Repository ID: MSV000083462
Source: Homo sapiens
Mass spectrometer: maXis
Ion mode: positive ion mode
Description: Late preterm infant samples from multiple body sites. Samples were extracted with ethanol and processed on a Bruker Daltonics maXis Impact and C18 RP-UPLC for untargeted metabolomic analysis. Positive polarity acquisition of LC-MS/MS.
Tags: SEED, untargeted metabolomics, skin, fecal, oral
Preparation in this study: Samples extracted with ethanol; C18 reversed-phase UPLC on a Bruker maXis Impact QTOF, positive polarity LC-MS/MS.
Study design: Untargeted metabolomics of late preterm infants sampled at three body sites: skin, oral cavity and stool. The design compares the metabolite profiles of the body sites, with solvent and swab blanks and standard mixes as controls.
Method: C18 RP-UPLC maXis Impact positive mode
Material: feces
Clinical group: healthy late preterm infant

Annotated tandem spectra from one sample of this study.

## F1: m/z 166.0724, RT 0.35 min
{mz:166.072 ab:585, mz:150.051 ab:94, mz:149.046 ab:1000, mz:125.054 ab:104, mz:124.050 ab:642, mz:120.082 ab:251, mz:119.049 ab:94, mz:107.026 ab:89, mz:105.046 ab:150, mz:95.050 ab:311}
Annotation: Ion C6H8N5O+, likely [M+H]+ of C6H7N5O; structure open.
Peaks:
124.050 C5H6N3O+ loss of CH2N2
149.046 C6H5N4O+ loss of NH3
166.072 C6H8N5O+ (precursor)
Chance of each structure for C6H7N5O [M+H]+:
0.14 7-MeG, Cn1cnc2nc(N)nc(O)c21
0.05 9-Methylguanine, Cn1cnc2c(O)nc(N)nc21
0.04 1-Methylguanine, Cn1c(N)nc2nc[nH]c2c1=O
0.77 other

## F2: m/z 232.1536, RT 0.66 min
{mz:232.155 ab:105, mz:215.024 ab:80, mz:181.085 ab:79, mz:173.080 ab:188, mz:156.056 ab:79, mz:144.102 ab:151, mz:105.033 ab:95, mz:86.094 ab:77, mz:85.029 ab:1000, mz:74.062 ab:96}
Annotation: Composition C11H22NO4+; not identified further. Likely class: Fatty Acyls.
Peaks:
74.062 C3H8NO+
85.029 C4H5O2+
105.033 C7H5O+
144.102 C7H14NO2+ loss of C4H8O2
173.080 C8H13O4+ loss of C3H9N
232.155 C11H22NO4+ (precursor)

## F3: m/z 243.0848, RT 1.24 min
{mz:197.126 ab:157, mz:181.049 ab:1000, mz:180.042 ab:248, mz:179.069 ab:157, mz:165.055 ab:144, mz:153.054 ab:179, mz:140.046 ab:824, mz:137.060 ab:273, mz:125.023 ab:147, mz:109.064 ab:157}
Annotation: Ion C11H15O6+, likely [M+H]+ of C11H14O6; structure open.
Peaks:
109.064 C7H9O+
125.023 C6H5O3+
137.060 C8H9O2+
153.054 C8H9O3+ loss of C3H6O3
165.055 C9H9O3+ loss of C2H6O3
179.069 C10H11O3+ loss of CH2O2 + H2O
181.049 C9H9O4+ loss of C2H6O2
Chance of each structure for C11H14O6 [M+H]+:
0.50 2,3-dihydroxy-1-(4-hydroxy-3,5-dimethoxyphenyl)propan-1-one, COc1cc(C(=O)C(O)CO)cc(OC)c1O
0.06 3,3-dihydroxy-1-(4-hydroxy-3,5-dimethoxyphenyl)propan-1-one, COc1cc(C(=O)CC(O)O)cc(OC)c1O
0.03 syringylglycerol, COc1cc(C(=O)OCCO)cc(OC)c1O
0.41 other

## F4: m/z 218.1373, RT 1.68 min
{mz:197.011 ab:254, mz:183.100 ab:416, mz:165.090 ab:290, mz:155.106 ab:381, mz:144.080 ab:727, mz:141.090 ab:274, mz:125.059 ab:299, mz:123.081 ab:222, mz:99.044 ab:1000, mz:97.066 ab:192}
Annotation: Ion C10H20NO4+, likely [M+NH4]+ of C10H16O4; structure open.
Peaks:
97.066 C6H9O+
99.044 C5H7O2+
123.081 C8H11O+ loss of C2H9NO3
125.059 C7H9O2+ loss of C3H11NO2
155.106 C9H15O2+ loss of CH5NO2
165.090 C10H13O2+ loss of 2 H2O + NH3
183.100 C10H15O3+ loss of H2O + NH3
Chance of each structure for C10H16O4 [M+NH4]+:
0.32 6,9-dioxo-decanoic acid, CC(=O)CCC(=O)CCCCC(=O)O
0.03 4-acetyl-4-hydroxyoctane-2,7-dione, CC(=O)CCC(O)(CC(C)=O)C(C)=O
0.65 other

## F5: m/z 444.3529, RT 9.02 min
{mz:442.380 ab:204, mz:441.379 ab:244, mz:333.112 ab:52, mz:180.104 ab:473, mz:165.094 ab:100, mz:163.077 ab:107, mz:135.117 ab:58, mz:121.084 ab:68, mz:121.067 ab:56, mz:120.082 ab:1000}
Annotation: Ion C28H46NO3+, likely [M+H]+ of C28H45NO3; structure open.
Peaks:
120.082 C8H10N+
121.067 C8H9O+
135.117 C10H15+
163.077 C10H11O2+
180.104 C10H14NO2+

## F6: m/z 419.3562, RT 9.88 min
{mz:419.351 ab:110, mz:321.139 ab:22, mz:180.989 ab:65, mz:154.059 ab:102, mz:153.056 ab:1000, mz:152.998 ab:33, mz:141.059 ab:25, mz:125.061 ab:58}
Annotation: Ion C27H47O3+, likely [M+H]+ of C27H46O3; structure open.
Peaks:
125.061 C7H9O2+
153.056 C8H9O3+
419.351 C27H47O3+ (precursor)
Chance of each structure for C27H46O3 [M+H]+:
0.08 CCCCCCCCCCCCCCCCCCCCC1=CC(=O)C=C(OC)C1=O (in silico)
0.04 COc1c(O)cc(O)cc1CCC(C)CCCC(C)CCCC(C)CCC=C(C)C
0.88 other
